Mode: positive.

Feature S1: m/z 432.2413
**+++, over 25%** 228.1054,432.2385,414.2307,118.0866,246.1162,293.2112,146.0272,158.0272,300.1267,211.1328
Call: No annotation. Eluted at 6.1 min.

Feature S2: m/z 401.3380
**+++, over 25%** 401.3376 [C22H45N2O4+ precursor]
**++, 5 to 25%** 366.3004 [C22H40NO3+ (H2O + NH3 lost)],383.3271 [C22H43N2O3+ (H2O lost)],125.0964 [C8H13O+],81.0705 [C6H9+],97.1017 [C7H13+],195.1380 [C12H19O2+],95.0861 [C7H11+],189.1122 [C9H17O4+],348.2896 [C22H38NO2+ (2 H2O + NH3 lost)]
Call: Tentative composition C22H45N2O4+. Estimated probability 0.66. Eluted at 6.2 min.

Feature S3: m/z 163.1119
**+++, over 25%** 107.0495 [C7H7O+ (C4H8 lost)],135.0805 [C9H11O+ (C2H4 lost)],163.1117 [C11H15O+ precursor]
**+, up to 5%** 105.0339
Call: Composition C11H15O+; not identified further. Estimated probability 1.00. Eluted at 6.2 min.
Structure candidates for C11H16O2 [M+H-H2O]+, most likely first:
- 1-(4-ethoxyphenyl)propan-1-ol, CCOc1ccc(C(O)CC)cc1 18%
- not listed 82%

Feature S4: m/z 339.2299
**+++, over 25%** 257.1537 [C17H21O2+ (C6H10 lost)],339.2318 [C23H31O2+ precursor],321.2207 [C23H29O+ (H2O lost)],144.0811,95.0861 [C7H11+],303.2061,81.0706 [C6H9+],283.1693 [C19H23O2+ (C4H8 lost)],239.1434 [C17H19O+]
**++, 5 to 25%** 195.1170 [C15H15+]
Call: Composition C23H31O2+; not identified further. Estimated probability 0.95. Eluted at 6.2 min.
Structure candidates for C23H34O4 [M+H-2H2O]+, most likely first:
- Calcitroate, C=C1C(=CC=C2CCCC3(C)C2CCC3C(C)CC(=O)O)CC(O)CC1O 11%
- CC(CC(=O)O)C1CCC2C3C(=O)CC4CC(=O)CCC4(C)C3CCC12C 7%
- CC12CCCCC1CC(=O)C1C2CC(=O)C2(C)C(CCCC(=O)O)CCC12 5%
- Digitoxigenin, CC12CCC(O)CC1CCC1C2CCC2(C)C(C3=CC(=O)OC3)CCC12O 5%
- not listed 72%

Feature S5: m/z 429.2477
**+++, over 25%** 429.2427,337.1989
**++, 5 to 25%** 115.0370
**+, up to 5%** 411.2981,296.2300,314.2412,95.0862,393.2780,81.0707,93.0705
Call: Unassigned. Eluted at 6.2 min.

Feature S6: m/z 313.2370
**+++, over 25%** 277.2162 [C18H29O2+ (2 H2O lost)],135.1170 [C10H15+],121.1015,95.0861 [C7H11+],107.0860 [C8H11+],81.0705 [C6H9+],93.0704 [C7H9+],109.1016 [C8H13+],259.2058 [C18H27O+ (3 H2O lost)],295.2259
Call: Composition C18H33O4+; not identified further. Estimated probability 1.00. Eluted at 6.1 min.

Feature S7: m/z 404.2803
**+++, over 25%** 386.2693 [C24H36NO3+ (H2O lost)],404.2803 [C24H38NO4+ precursor]
**++, 5 to 25%** 358.2744 [C23H36NO2+ (CH2O2 lost)]
**+, up to 5%** 368.2577,114.1258,90.0535,350.2451
Call: Composition C24H38NO4+; not identified further. Estimated probability 1.00. Eluted at 6.1 min.

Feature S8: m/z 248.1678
**+++, over 25%** 231.1415 [C12H23O2S+ (NH3 lost)],153.1276 [C10H17O+ (C2H9NOS lost)],135.1171 [C10H15+]
**++, 5 to 25%** 171.1381 [C10H19O2+ (C2H7NS lost)],97.0654 [C6H9O+],107.0860 [C8H11+],95.0861 [C7H11+],93.0705 [C7H9+],131.0494,81.0706 [C6H9+]
Call: Tentative composition C12H26NO2S+. Estimated probability 0.80. Eluted at 6.0 min.

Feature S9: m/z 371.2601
**+++, over 25%** 371.2602 [C24H35O3+ precursor],353.2479 [C24H33O2+ (H2O lost)]
**++, 5 to 25%** 276.2041,335.2378 [C24H31O+ (2 H2O lost)],95.0861 [C7H11+],159.1170 [C12H15+],255.2110 [C19H27+],253.1951 [C19H25+],145.1013 [C11H13+],107.0860 [C8H11+]
Call: Composition C24H35O3+; not identified further. Class: Steroids and steroid derivatives. Estimated probability 1.00. Eluted at 6.1 min.

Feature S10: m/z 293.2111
**+++, over 25%** 293.2107 [C18H29O3+ precursor],275.2007 [C18H27O2+ (H2O lost)],81.0706 [C6H9+],95.0861 [C7H11+],121.1015,151.1119 [C10H15O+]
**++, 5 to 25%** 93.0705 [C7H9+],133.1014 [C10H13+],109.1016 [C8H13+],79.0549 [C6H7+]
Call: Composition C18H29O3+; not identified further. Estimated probability 1.00. Eluted at 6.2 min.

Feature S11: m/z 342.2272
**+++, over 25%** 154.1228 [C9H16NO+],172.1333 [C9H18NO2+]
**++, 5 to 25%** 306.2069 [C18H28NO3+ (2 H2O lost)],109.1017 [C8H13+],324.2171 [C18H30NO4+ (H2O lost)]
**+, up to 5%** 81.0706,97.1018,95.0861,137.0962,125.0964
Call: C18H32NO5+; most likely C18H31NO5 as [M+H]+. No structure assigned. Estimated probability 0.96. Eluted at 6.2 min.
Structure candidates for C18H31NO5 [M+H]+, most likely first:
- O=C(O)CCCCCCCC(=O)NCC1(CC(=O)O)CCCCC1 (in silico) 12%
- not listed 88%

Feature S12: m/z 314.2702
**+++, over 25%** 314.2690 [C18H36NO3+ precursor],296.2585 [C18H34NO2+ (H2O lost)]
**++, 5 to 25%** 81.0705 [C6H9+],278.2474 [C18H32NO+ (2 H2O lost)],95.0861 [C7H11+],109.1016 [C8H13+],158.1541,142.1591,121.1015,93.0704 [C7H9+]
Call: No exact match. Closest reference: FA 18:2;O ([M+H]+ 297.2424), shifted by +17.0265 (+H3N). That gives C18H36NO3+. The formula is firmer than the structure. Eluted at 6.1 min.

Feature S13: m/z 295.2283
**+++, over 25%** 277.2169 [C18H29O2+ (H2O lost)],121.1015,81.0706 [C6H9+],95.0861 [C7H11+],93.0705 [C7H9+],107.0860 [C8H11+],135.1170 [C10H15+],151.1119 [C10H15O+],99.0810 [C6H11O+],223.1887
Call: Tentative composition C18H31O3+. Class: Fatty Acyls. Estimated probability 0.81. Eluted at 6.0 min.

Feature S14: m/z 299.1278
**+++, over 25%** 133.0649 [C9H9O+],107.0496 [C7H7O+ (piece *Cc1cccc(O)c1)]
**++, 5 to 25%** 263.1067 [C18H15O2+ (2 H2O lost)],281.1169 [C18H17O3+ (H2O lost)],245.0961 [C18H13O+ (3 H2O lost)],145.0649 [C10H9O+],149.0598 [C9H9O2+],159.0805 [C11H11O+]
**+, up to 5%** 235.1115 [C17H15O+ (CH2O2 + H2O lost)],299.1313 [C18H19O4+ precursor]
Call: C18H18O4, seen as [M+H]+. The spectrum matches Enterolactone, c1cc(O)cc(CC2C(=O)OCC2Cc2cccc(O)c2)c1 (MSI level 2). Eluted at 6.2 min.

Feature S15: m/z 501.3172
**+++, over 25%** 84.0815 [C5H10N+],501.3174 [C25H45N2O8+ precursor]
**++, 5 to 25%** 455.3122 [C24H43N2O6+ (CH2O2 lost)],169.0973 [C8H13N2O2+],211.1331 [C12H19O3+],215.1029 [C9H15N2O4+],193.1225 [C12H17O2+],293.2111 [C18H29O3+],139.1119 [C9H15O+]
**+, up to 5%** 437.3036
Call: Level 4: C25H44N2O8 | [M+H]+. Eluted at 6.1 min.

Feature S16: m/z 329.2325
**+++, over 25%** 293.2109 [C18H29O3+ (2 H2O lost)],275.2005 [C18H27O2+ (3 H2O lost)]
**++, 5 to 25%** 81.0705 [C6H9+],95.0860 [C7H11+],121.1014,311.2213 [C18H31O4+ (H2O lost)],109.1015 [C8H13+],153.0910 [C9H13O2+],257.1898 [C18H25O+ (H8O4 lost)],265.2161 [C17H29O2+ (CH2O2 + H2O lost)]
Call: Composition C18H33O5+; not identified further. Estimated probability 1.00. Eluted at 6.2 min.

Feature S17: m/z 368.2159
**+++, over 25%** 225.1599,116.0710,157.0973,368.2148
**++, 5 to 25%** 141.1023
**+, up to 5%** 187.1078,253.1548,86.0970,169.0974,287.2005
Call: No confident match or formula. Eluted at 6.0 min.

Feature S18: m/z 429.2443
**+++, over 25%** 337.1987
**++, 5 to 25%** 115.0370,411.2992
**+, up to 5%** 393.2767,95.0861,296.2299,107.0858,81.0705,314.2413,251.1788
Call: Not annotated. Eluted at 6.2 min.

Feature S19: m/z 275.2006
**+++, over 25%** 275.2006 [C18H27O2+ precursor]
**++, 5 to 25%** 133.1014 [C10H13+],91.0548 [C7H7+],119.0859 [C9H11+],105.0704 [C8H9+],147.1170 [C11H15+],257.1900 [C18H25O+ (H2O lost)],145.1013 [C11H13+],131.0858 [C10H11+],159.1170 [C12H15+]
Call: Composition C18H27O2+; not identified further. May be an in-source fragment. Estimated probability 1.00. Eluted at 6.2 min.

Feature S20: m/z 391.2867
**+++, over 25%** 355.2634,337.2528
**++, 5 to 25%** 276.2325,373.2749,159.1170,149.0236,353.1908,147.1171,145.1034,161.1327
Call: No confident match or formula. Eluted at 6.3 min.

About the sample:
Sample origin: Mus musculus
Acquired on: Q Exactive
Preparation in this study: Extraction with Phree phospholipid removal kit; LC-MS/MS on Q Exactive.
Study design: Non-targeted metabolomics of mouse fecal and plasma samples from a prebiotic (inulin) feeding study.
This injection: material: feces; extract: Phree phospholipid removal kit; treatment: inulin prebiotic
Dataset: Plasma and Fecal Samples
Tags: metabolomics, plasma
